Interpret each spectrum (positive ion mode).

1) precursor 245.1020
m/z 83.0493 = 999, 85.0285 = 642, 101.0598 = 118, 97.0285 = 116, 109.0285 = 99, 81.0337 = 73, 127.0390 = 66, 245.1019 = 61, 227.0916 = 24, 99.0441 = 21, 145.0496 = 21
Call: The ion is C11H17O6+. (p = 1.00). RT = 71 s.
Peak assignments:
- m/z 81.0337 C5H5O+
- m/z 83.0493 C5H7O+
- m/z 85.0285 C4H5O2+
- m/z 97.0285 C5H5O2+
- m/z 101.0598 C5H9O2+
- m/z 109.0285 C6H5O2+
- m/z 127.0390 C6H7O3+
- m/z 245.1019 precursor

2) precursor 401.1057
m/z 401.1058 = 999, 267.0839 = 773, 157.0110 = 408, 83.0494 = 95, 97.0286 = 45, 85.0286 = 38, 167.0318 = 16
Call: C15H22NaO11+; most likely C15H22O11 as [M+Na]+. No structure assigned. Class: Saccharolipids. (p = 0.99). RT = 71 s.
Peak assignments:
- m/z 83.0494 C5H7O+
- m/z 85.0286 C4H5O2+
- m/z 97.0286 C5H5O2+
- m/z 157.0110 C4H6NaO5+
- m/z 267.0839 C11H16NaO6+
- m/z 401.1058 precursor

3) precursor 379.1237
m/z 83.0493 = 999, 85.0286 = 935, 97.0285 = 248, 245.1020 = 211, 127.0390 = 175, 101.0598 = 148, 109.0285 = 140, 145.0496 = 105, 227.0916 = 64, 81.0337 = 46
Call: The ion is C15H23O11+. Class: Saccharolipids. (p = 0.99). RT = 72 s.
Peak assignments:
- m/z 81.0337 C5H5O+
- m/z 83.0493 C5H7O+
- m/z 85.0286 C4H5O2+
- m/z 97.0285 C5H5O2+
- m/z 101.0598 C5H9O2+
- m/z 109.0285 C6H5O2+
- m/z 127.0390 C6H7O3+
- m/z 145.0496 C6H9O4+
- m/z 227.0916 C11H15O5+
- m/z 245.1020 C11H17O6+

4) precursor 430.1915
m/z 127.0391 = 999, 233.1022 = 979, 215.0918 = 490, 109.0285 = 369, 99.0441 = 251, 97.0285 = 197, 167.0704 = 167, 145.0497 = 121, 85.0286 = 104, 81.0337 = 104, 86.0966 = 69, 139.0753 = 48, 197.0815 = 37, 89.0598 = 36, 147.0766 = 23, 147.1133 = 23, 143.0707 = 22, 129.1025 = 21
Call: C16H32NO12+; most likely C16H28O12 as [M+NH4]+. No structure assigned. (p = 0.99). RT = 72 s.
Structure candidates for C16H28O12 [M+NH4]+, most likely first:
- CC(C)C(=O)OCC1OC(OC2OC(CO)C(O)C(O)C2O)C(O)C(O)C1O: 0.12
- CC(C)C(=O)OC1C(OC2OC(CO)C(O)C(O)C2O)OC(CO)C(O)C1O: 0.10
- CC(C)C(=O)OCC1(OC2OC(CO)C(O)C(O)C2O)OC(CO)C(O)C1O: 0.08
- CC(C)C(=O)OC1C(CO)OC(OC2(CO)OC(CO)C(O)C2O)C(O)C1O: 0.08
- CCCC(=O)OCC1OC(OC2(CO)OC(CO)C(O)C2O)C(O)C(O)C1O: 0.08
- not listed: 0.54
Peak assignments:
- m/z 81.0337 C5H5O+
- m/z 85.0286 C4H5O2+
- m/z 97.0285 C5H5O2+
- m/z 99.0441 C5H7O2+
- m/z 109.0285 C6H5O2+
- m/z 127.0391 C6H7O3+
- m/z 139.0753 C8H11O2+
- m/z 145.0497 C6H9O4+
- m/z 167.0704 C9H11O3+
- m/z 215.0918 C10H15O5+
- m/z 233.1022 C10H17O6+

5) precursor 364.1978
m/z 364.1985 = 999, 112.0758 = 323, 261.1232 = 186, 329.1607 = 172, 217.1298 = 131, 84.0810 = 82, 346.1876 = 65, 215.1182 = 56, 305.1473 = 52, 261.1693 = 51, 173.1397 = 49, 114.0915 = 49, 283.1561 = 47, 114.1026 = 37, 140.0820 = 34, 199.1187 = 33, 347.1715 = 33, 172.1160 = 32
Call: C17H26N5O4+; most likely C17H25N5O4 as [M+H]+. No structure assigned. (p = 0.95). RT = 72 s.
Structure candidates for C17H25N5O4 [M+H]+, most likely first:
- CC(=O)NC(CCCN=C(N)N)C(=O)NC(Cc1ccccc1)C(=O)O: 0.17
- not listed: 0.83
Peak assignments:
- m/z 84.0810 C5H10N+
- m/z 112.0758 C6H10NO+
- m/z 114.0915 C6H12NO+
- m/z 114.1026 C5H12N3+
- m/z 140.0820 C6H10N3O+
- m/z 173.1397 C7H17N4O+
- m/z 199.1187 C8H15N4O2+
- m/z 215.1182 C13H15N2O+
- m/z 217.1298 C8H17N4O3+
- m/z 261.1232 C14H17N2O3+
- m/z 283.1561 C16H19N4O+ (CH7NO3 lost)
- m/z 305.1473 C14H19N5O3+•
- m/z 329.1607 C17H21N4O3+ (H2O + NH3 lost)
- m/z 346.1876 C17H24N5O3+ (H2O lost)
- m/z 347.1715 C17H23N4O4+ (NH3 lost)
- m/z 364.1985 precursor

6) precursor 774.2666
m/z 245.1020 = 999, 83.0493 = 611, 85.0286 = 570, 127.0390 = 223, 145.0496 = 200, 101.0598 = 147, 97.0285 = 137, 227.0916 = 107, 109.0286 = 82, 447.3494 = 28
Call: The ion is C30H48NO22+. (p = 0.94). RT = 73 s.
Peak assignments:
- m/z 83.0493 C5H7O+
- m/z 85.0286 C4H5O2+
- m/z 97.0285 C5H5O2+
- m/z 101.0598 C5H9O2+
- m/z 109.0286 C6H5O2+
- m/z 127.0390 C6H7O3+
- m/z 145.0496 C6H9O4+
- m/z 227.0916 C11H15O5+
- m/z 245.1020 C11H17O6+

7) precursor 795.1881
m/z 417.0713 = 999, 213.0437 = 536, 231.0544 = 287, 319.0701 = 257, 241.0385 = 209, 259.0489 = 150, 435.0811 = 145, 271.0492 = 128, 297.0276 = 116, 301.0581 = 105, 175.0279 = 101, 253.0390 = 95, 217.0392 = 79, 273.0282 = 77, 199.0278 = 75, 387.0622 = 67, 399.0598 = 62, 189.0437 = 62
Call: Not annotated. RT = 74 s

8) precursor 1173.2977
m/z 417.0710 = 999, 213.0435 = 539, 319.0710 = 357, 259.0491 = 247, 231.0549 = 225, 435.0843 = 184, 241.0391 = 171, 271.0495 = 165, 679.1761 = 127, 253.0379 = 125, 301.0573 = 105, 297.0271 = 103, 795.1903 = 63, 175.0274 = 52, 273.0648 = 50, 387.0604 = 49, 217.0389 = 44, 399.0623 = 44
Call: Unknown. RT = 75 s

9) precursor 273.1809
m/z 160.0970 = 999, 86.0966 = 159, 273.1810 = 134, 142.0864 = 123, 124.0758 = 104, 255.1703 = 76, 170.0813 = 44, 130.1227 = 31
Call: The ion is C13H25N2O4+. Class: Carboxylic acids and derivatives. (p = 1.00). RT = 76 s.
Peak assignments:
- m/z 86.0966 C5H12N+
- m/z 124.0758 C7H10NO+
- m/z 142.0864 C7H12NO2+
- m/z 160.0970 C7H14NO3+
- m/z 170.0813 C8H12NO3+
- m/z 255.1703 C13H23N2O3+ (H2O lost)
- m/z 273.1810 precursor

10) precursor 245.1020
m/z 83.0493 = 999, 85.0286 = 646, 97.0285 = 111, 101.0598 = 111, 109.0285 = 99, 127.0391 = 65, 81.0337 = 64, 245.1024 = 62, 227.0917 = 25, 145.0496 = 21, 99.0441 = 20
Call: The ion is C11H17O6+. (p = 1.00). RT = 77 s.
Peak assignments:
- m/z 81.0337 C5H5O+
- m/z 83.0493 C5H7O+
- m/z 85.0286 C4H5O2+
- m/z 97.0285 C5H5O2+
- m/z 101.0598 C5H9O2+
- m/z 109.0285 C6H5O2+
- m/z 127.0391 C6H7O3+
- m/z 245.1024 precursor

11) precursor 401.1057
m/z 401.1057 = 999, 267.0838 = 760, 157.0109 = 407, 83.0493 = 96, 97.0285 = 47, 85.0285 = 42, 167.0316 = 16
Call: C15H22NaO11+; most likely C15H22O11 as [M+Na]+. No structure assigned. Class: Saccharolipids. (p = 0.99). RT = 77 s.
Peak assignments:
- m/z 83.0493 C5H7O+
- m/z 85.0285 C4H5O2+
- m/z 97.0285 C5H5O2+
- m/z 157.0109 C4H6NaO5+
- m/z 267.0838 C11H16NaO6+
- m/z 401.1057 precursor

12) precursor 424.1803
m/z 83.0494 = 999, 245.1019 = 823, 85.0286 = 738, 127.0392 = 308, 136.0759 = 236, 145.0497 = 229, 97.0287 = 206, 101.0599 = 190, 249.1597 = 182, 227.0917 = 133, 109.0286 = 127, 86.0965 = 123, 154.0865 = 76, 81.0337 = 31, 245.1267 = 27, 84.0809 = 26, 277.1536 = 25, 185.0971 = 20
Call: The ion is C17H30NO11+. (p = 0.94). RT = 79 s.
Peak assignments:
- m/z 83.0494 C5H7O+
- m/z 85.0286 C4H5O2+
- m/z 97.0287 C5H5O2+
- m/z 101.0599 C5H9O2+
- m/z 109.0286 C6H5O2+
- m/z 127.0392 C6H7O3+
- m/z 145.0497 C6H9O4+
- m/z 154.0865 C8H12NO2+
- m/z 227.0917 C11H15O5+
- m/z 245.1019 C11H17O6+

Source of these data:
Organism: Amycolatopsis
Mass spectrometer: Q-Exactive
Preparation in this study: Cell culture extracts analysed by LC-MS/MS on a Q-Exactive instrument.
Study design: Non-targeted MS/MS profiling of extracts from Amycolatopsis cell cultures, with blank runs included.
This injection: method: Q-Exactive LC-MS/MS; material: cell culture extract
Dataset: Amycolatopsis Extracts
